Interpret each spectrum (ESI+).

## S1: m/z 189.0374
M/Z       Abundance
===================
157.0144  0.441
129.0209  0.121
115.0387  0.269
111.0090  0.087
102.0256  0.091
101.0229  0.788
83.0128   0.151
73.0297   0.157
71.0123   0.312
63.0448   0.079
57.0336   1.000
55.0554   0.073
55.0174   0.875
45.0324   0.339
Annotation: C7H9O6+; most likely C7H8O6 as [M+H]+. No structure assigned. Estimated probability 0.92. RT 1.7 min.
Assigned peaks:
  m/z 157.0144 C6H5O5+ loss of CH4O
  m/z 115.0387 C5H7O3+ loss of C2H2O3
  m/z 101.0229 C4H5O3+ loss of C3H4O3
  m/z 83.0128 C4H3O2+
  m/z 73.0297 C3H5O2+
  m/z 71.0123 C3H3O2+
  m/z 57.0336 C3H5O+
  m/z 55.0554 C4H7+
  m/z 55.0174 C3H3O+
  m/z 45.0324 C2H5O+
Structure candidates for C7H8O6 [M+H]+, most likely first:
  5-(1-hydroxy-2-methoxyethyl)oxolane-2,3,4-trione, COCC(O)C1OC(=O)C(=O)C1=O: 0.05
  COC1=C(O)C(=O)OC1C(=O)CO (in silico): 0.04
  COC(=O)C1OC(=O)C(O)=C1OC (in silico): 0.04
  none of these: 0.87

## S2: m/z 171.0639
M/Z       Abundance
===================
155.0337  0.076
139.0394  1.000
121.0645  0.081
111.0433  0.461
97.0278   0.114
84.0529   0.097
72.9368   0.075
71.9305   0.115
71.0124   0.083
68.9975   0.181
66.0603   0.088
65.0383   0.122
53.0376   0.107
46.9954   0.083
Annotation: C8H11O4+; most likely C8H10O4 as [M+H]+. No structure assigned. Class: Phenols. Estimated probability 0.94. RT 3.2 min.
Assigned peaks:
  m/z 155.0337 C7H7O4+ loss of CH4
  m/z 139.0394 C7H7O3+ loss of CH4O
  m/z 111.0433 C6H7O2+ loss of C2H4O2
  m/z 97.0278 C5H5O2+ loss of C3H6O2
  m/z 71.0124 C3H3O2+
  m/z 68.9975 C3HO2+
  m/z 65.0383 C5H5+
  m/z 53.0376 C4H5+

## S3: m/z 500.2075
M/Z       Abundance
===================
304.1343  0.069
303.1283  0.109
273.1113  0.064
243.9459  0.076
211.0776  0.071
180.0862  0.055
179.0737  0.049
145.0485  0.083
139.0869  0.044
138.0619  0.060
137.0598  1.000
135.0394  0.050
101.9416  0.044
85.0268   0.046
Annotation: C23H34NO11+; most likely C23H30O11 as [M+NH4]+. No structure assigned. Estimated probability 0.94. RT 3.7 min.
Assigned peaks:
  m/z 304.1343 C20H18NO2+
  m/z 303.1283 C10H23O10+
  m/z 273.1113 C16H17O4+
  m/z 180.0862 C6H14NO5+
  m/z 145.0485 C6H9O4+
  m/z 137.0598 C8H9O2+
Structure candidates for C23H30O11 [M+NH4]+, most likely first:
  Hovetrichoside A, COc1cc(C(CO)C(OC2OC(CO)C(O)C(O)C2O)c2ccc(O)c(OC)c2)ccc1O: 0.12
  COc1cc(C(CO)C(O)c2ccc(OC3OC(CO)C(O)C(O)C3O)c(OC)c2)ccc1O: 0.11
  none of these: 0.77

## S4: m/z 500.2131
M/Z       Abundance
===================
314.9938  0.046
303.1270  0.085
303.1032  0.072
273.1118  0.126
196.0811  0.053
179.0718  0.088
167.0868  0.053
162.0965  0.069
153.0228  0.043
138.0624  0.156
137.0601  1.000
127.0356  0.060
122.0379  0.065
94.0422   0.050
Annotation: C23H34NO11+; most likely C23H30O11 as [M+NH4]+. No structure assigned. Estimated probability 0.94. RT 3.7 min.
Assigned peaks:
  m/z 303.1270 C10H23O10+
  m/z 273.1118 C16H17O4+
  m/z 196.0811 C6H14NO6+
  m/z 167.0868 C13H11+
  m/z 137.0601 C8H9O2+
Structure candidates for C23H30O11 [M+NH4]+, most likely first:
  Hovetrichoside A, COc1cc(C(CO)C(OC2OC(CO)C(O)C(O)C2O)c2ccc(O)c(OC)c2)ccc1O: 0.12
  COc1cc(C(CO)C(O)c2ccc(OC3OC(CO)C(O)C(O)C3O)c(OC)c2)ccc1O: 0.11
  none of these: 0.77

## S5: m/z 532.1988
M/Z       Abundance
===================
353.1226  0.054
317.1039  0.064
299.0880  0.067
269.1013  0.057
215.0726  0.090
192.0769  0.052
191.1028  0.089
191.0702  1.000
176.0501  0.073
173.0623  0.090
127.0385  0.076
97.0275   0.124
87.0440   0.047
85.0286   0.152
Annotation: C23H34NO13+; most likely C23H30O13 as [M+NH4]+. No structure assigned. Class: Organooxygen compounds. Estimated probability 0.90. RT 4.3 min.
Assigned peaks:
  m/z 353.1226 C17H21O8+
  m/z 269.1013 C13H17O6+
  m/z 191.0702 C11H11O3+
  m/z 127.0385 C6H7O3+
  m/z 97.0275 C5H5O2+
  m/z 87.0440 C4H7O2+
  m/z 85.0286 C4H5O2+

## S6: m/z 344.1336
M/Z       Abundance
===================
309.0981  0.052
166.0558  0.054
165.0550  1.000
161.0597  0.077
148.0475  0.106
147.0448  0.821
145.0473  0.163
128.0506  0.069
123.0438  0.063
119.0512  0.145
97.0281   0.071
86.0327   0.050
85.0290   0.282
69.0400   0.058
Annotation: C15H22NO8+; most likely C15H18O8 as [M+NH4]+. No structure assigned. Class: Organooxygen compounds. Estimated probability 0.97. RT 4.8 min.
Assigned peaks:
  m/z 309.0981 C15H17O7+ loss of H2O + NH3
  m/z 165.0550 C9H9O3+
  m/z 161.0597 C10H9O2+
  m/z 147.0448 C9H7O2+
  m/z 123.0438 C7H7O2+
  m/z 97.0281 C5H5O2+
  m/z 85.0290 C4H5O2+
Structure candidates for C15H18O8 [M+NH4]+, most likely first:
  O=C(O)C=Cc1ccc(OC2OC(CO)C(O)C(O)C2O)cc1: 0.30
  Coumaroyl Hexoside, O=C(C=Cc1ccc(O)cc1)OC1OC(CO)C(O)C(O)C1O: 0.08
  O=C(O)C=Cc1ccccc1OC1OC(CO)C(O)C(O)C1O: 0.05
  none of these: 0.57

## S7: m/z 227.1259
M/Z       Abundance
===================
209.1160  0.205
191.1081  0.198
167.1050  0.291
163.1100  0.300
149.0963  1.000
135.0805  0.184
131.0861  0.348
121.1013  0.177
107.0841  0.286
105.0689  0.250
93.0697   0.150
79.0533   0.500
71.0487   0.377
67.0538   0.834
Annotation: C12H19O4+; most likely C12H18O4 as [M+H]+. No structure assigned. Estimated probability 0.84. RT 5.4 min.
Assigned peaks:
  m/z 209.1160 C12H17O3+ loss of H2O
  m/z 191.1081 C12H15O2+ loss of 2 H2O
  m/z 149.0963 C10H13O+ loss of C2H6O3
  m/z 135.0805 C9H11O+ loss of C3H8O3
  m/z 131.0861 C10H11+ loss of C2H8O4
  m/z 121.1013 C9H13+
  m/z 105.0689 C8H9+
  m/z 93.0697 C7H9+
  m/z 79.0533 C6H7+
  m/z 71.0487 C4H7O+
  m/z 67.0538 C5H7+
Structure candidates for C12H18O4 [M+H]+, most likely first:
  12-hydroxyjasmonic acid, O=C(O)CC1CCC(=O)C1CC=CCCO: 0.35
  4'-hydroxyjasmonic acid, CC(O)C=CCC1C(=O)CCC1CC(=O)O: 0.04
  none of these: 0.61

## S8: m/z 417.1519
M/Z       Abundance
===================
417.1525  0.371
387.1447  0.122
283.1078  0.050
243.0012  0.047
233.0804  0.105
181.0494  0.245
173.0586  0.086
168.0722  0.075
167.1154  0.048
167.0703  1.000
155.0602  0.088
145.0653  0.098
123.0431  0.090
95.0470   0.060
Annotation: Ion formula C22H25O8+; adduct and structure open. Estimated probability 0.99. RT 6.4 min.
Assigned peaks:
  m/z 417.1525 precursor
  m/z 387.1447 C21H23O7+ loss of CH2O
  m/z 233.0804 C13H13O4+
  m/z 181.0494 C9H9O4+
  m/z 173.0586 C11H9O2+
  m/z 167.0703 C9H11O3+
  m/z 145.0653 C10H9O+
  m/z 123.0431 C7H7O2+
Structure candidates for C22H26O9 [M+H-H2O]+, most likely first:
  Ciwujiatone, COc1cc(C(=O)C2COC(c3cc(OC)c(O)c(OC)c3)C2CO)cc(OC)c1O: 0.33
  none of these: 0.67

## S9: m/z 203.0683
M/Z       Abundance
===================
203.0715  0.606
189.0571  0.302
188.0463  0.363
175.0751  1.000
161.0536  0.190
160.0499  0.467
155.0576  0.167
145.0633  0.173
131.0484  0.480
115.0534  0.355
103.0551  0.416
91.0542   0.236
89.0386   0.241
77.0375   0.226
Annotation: Ion formula C12H11O3+; adduct and structure open. Estimated probability 1.00. RT 7.4 min.
Assigned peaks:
  m/z 203.0715 precursor
  m/z 188.0463 C11H8O3+•
  m/z 175.0751 C11H11O2+ loss of CO
  m/z 131.0484 C9H7O+ loss of C3H4O2
  m/z 115.0534 C9H7+ loss of C3H4O3
  m/z 103.0551 C8H7+
  m/z 91.0542 C7H7+
  m/z 89.0386 C7H5+
  m/z 77.0375 C6H5+

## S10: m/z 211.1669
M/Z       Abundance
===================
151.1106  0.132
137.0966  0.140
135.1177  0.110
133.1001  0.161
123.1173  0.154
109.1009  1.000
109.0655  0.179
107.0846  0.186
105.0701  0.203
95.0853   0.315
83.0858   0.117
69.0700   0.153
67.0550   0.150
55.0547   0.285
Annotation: Ion formula probably C13H23O2+. Estimated probability 0.86. RT 8.1 min.
Assigned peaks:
  m/z 151.1106 C10H15O+ loss of C3H8O
  m/z 137.0966 C9H13O+ loss of C4H10O
  m/z 135.1177 C10H15+ loss of C3H8O2
  m/z 133.1001 C10H13+ loss of C3H10O2
  m/z 123.1173 C9H15+ loss of C4H8O2
  m/z 109.1009 C8H13+
  m/z 109.0655 C7H9O+
  m/z 107.0846 C8H11+
  m/z 105.0701 C8H9+
  m/z 95.0853 C7H11+
  m/z 83.0858 C6H11+
  m/z 69.0700 C5H9+
  m/z 67.0550 C5H7+
  m/z 55.0547 C4H7+

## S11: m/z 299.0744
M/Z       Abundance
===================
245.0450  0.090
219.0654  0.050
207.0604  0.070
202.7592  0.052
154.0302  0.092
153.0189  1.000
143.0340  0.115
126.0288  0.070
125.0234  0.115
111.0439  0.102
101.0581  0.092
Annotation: Ion formula C13H15O8+; adduct and structure open. Class: Benzene and substituted derivatives. Estimated probability 1.00. RT 9.0 min.
Assigned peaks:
  m/z 245.0450 C13H9O5+ loss of 3 H2O
  m/z 219.0654 C12H11O4+ loss of CH4O4
  m/z 153.0189 C7H5O4+
  m/z 143.0340 C6H7O4+
  m/z 125.0234 C6H5O3+
  m/z 111.0439 C6H7O2+
Structure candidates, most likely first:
  O=C(OC1COC2C(O)COC12)c1cc(O)c(O)c(O)c1 as [M+H]+: 0.08
  CC1OC(O)C(OC(=O)c2cc(O)c(O)c(O)c2)C(O)C1O as [M+H-H2O]+ (in silico): 0.06
  CC(O)C(O)C(O)C(C=O)OC(=O)c1cc(O)c(O)c(O)c1 as [M+H-H2O]+ (in silico): 0.06
  CC1OC(O)C(O)C(OC(=O)c2cc(O)c(O)c(O)c2)C1O as [M+H-H2O]+: 0.05
  none of these: 0.75

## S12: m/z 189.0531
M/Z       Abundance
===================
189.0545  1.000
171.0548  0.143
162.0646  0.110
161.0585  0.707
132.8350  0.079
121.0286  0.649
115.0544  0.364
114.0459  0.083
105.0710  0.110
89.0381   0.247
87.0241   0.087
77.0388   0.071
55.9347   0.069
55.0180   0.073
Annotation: Ion formula C11H9O3+; adduct and structure open. Class: Naphthalenes. Estimated probability 1.00. RT 13.4 min.
Assigned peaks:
  m/z 189.0545 precursor
  m/z 161.0585 C10H9O2+ loss of CO
  m/z 121.0286 C7H5O2+ loss of C4H4O
  m/z 115.0544 C9H7+ loss of C2H2O3
  m/z 114.0459 C9H6+•
  m/z 105.0710 C8H9+ loss of C3O3
  m/z 89.0381 C7H5+
  m/z 77.0388 C6H5+
  m/z 55.0180 C3H3O+

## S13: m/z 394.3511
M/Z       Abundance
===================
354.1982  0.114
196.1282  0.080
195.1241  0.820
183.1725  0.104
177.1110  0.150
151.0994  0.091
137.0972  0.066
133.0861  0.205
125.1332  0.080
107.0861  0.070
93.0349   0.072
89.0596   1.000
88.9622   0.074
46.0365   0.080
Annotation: C21H48NO5+; most likely C21H44O5 as [M+NH4]+. No structure assigned. Class: Organooxygen compounds. Estimated probability 0.93. RT 23.1 min.
Assigned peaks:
  m/z 195.1241 C8H19O5+
  m/z 137.0972 C9H13O+
  m/z 125.1332 C9H17+
  m/z 107.0861 C8H11+
Structure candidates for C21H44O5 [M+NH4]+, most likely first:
  2-[2-[2-(2-tridecoxyethoxy)ethoxy]ethoxy]ethanol, CCCCCCCCCCCCCOCCOCCOCCOCCO: 0.13
  2-[2-[2-(2-tridecan-7-yloxyethoxy)ethoxy]ethoxy]ethanol, CCCCCCC(CCCCCC)OCCOCCOCCOCCO: 0.06
  CCCCCCCCCCCC(C)OCCOCCOCCOCCO (in silico): 0.04
  none of these: 0.77

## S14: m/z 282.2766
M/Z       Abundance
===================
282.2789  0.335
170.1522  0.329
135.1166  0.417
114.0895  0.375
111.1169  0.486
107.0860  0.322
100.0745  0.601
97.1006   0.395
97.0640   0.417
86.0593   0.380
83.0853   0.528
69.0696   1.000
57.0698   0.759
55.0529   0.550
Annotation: Ion formula C18H36NO+; adduct and structure open. Estimated probability 0.90. RT 24.1 min.
Assigned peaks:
  m/z 282.2789 precursor
  m/z 135.1166 C10H15+
  m/z 111.1169 C8H15+
  m/z 107.0860 C8H11+
  m/z 100.0745 C5H10NO+
  m/z 97.1006 C7H13+
  m/z 97.0640 C6H9O+
  m/z 86.0593 C4H8NO+
  m/z 83.0853 C6H11+
  m/z 69.0696 C5H9+
  m/z 57.0698 C4H9+

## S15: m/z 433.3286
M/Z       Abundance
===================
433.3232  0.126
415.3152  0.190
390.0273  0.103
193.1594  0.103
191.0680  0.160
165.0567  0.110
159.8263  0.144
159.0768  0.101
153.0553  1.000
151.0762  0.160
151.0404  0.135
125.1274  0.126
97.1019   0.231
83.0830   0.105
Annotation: Ion formula C27H45O4+; adduct and structure open. Estimated probability 0.94. RT 24.5 min.
Assigned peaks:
  m/z 193.1594 C13H21O+
  m/z 153.0553 C8H9O3+
  m/z 151.0762 C9H11O2+
  m/z 97.1019 C7H13+

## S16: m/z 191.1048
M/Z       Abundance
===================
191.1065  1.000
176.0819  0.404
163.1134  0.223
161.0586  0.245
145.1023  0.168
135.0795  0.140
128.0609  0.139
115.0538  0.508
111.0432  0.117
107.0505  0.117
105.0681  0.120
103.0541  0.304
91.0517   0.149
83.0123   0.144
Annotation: Ion formula C12H15O2+; adduct and structure open. Possibly formed in the source. Estimated probability 0.99. RT 26.4 min.
Assigned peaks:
  m/z 191.1065 precursor
  m/z 176.0819 C11H12O2+•
  m/z 161.0586 C10H9O2+ loss of C2H6
  m/z 145.1023 C11H13+ loss of CH2O2
  m/z 135.0795 C9H11O+ loss of C3H4O
  m/z 128.0609 C10H8+•
  m/z 115.0538 C9H7+ loss of C3H8O2
  m/z 111.0432 C6H7O2+ loss of C6H8
  m/z 103.0541 C8H7+ loss of C4H8O2
  m/z 83.0123 C4H3O2+

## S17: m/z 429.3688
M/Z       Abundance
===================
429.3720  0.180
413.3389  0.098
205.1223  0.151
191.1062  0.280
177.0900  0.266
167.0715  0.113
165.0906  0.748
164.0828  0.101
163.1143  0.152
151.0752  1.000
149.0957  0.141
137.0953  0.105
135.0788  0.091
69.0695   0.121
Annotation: Ion formula C29H49O2+; adduct and structure open. Class: Prenol lipids. Estimated probability 0.97. RT 26.4 min.
Assigned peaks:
  m/z 429.3720 precursor
  m/z 413.3389 C28H45O2+ loss of CH4
  m/z 205.1223 C13H17O2+
  m/z 191.1062 C12H15O2+
  m/z 177.0900 C11H13O2+
  m/z 165.0906 C10H13O2+
  m/z 164.0828 C10H12O2+•
  m/z 151.0752 C9H11O2+
  m/z 149.0957 C10H13O+
  m/z 137.0953 C9H13O+
  m/z 69.0695 C5H9+

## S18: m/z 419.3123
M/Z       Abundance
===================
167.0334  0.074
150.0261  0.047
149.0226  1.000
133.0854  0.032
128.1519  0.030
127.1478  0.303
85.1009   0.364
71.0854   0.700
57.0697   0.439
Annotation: [M+H]+, C26H42O4, CC(CCOC(=O)c1ccccc1C(=O)OCCC(C)CC(C)(C)C)CC(C)(C)C, Bis(3,5,5-trimethylhexyl) phthalate [level 2] A positional isomer or stereoisomer could give the same spectrum. RT 26.6 min.
Assigned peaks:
  m/z 167.0334 C8H7O4+
  m/z 149.0226 C8H5O3+
  m/z 127.1478 C9H19+
  m/z 85.1009 C6H13+
  m/z 71.0854 C5H11+
  m/z 57.0697 C4H9+

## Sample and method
Source: Nepenthes x ventrata
Mass spectrometer: Bruker Daltonics maXis series
Study design: Leaf blades and pitcher tissue of the carnivorous hybrid Nepenthes x ventrata were compared by untargeted LC-MS metabolomics. Pitchers were either fed Drosophila melanogaster for 72 h or left unfed, and polar and non-polar extracts were analysed.
Extract: polar (methanol buffer)
Method: diluted 1:10 injection, positive mode
Treatment: fed Drosophila melanogaster
Material: leaf blade
Time: 72 h
Dataset: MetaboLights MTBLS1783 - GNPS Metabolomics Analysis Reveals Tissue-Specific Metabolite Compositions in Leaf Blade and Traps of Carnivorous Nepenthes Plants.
